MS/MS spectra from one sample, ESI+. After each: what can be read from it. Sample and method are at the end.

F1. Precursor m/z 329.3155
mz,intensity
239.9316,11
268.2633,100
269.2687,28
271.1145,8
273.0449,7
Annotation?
Ion formula C19H41N2O2+; adduct and structure open. Confidence 0.98. RT 367 s.
Structure candidates for C19H40N2O2 [M+H]+, most likely first: N,N-dimethyl-3-(tetradecanoylamino)propan-1-amine oxide, CCCCCCCCCCCCCC(=O)NCCC[N+](C)(C)[O-]: 18% | something else: 82%
Peak formulas, by exact mass: 268.2633: C17H34NO+

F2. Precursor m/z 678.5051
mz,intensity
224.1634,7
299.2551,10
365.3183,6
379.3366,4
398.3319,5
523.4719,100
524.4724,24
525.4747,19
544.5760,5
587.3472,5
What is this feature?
Ion formula C36H73NO8P+; adduct and structure open. Likely class: Glycerophospholipids. Confidence 0.90. RT 471 s.
Peak formulas, by exact mass: 224.1634: C13H22NO2+ | 523.4719: C33H63O4+

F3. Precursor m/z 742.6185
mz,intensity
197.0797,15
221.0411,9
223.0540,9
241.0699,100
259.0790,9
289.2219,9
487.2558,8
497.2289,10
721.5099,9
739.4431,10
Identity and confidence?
Ion formula C43H84NO8+; adduct and structure open. Confidence 0.91. RT 596 s.
Peak formulas, by exact mass: 197.0797: C10H13O4+ | 241.0699: C11H13O6+

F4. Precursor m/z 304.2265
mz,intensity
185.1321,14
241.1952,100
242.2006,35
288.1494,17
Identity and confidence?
Ion formula C19H30NO2+; adduct and structure open. Confidence 0.91. RT 436 s.
Peak formulas, by exact mass: 185.1321: C14H17+ | 241.1952: C18H25+

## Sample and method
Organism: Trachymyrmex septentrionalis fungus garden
Mass spectrometer: maXis
Extract: dichloromethane/methanol
Material: fungus garden
Method: C18 reversed phase, ESI, maXis Q-TOF
Study: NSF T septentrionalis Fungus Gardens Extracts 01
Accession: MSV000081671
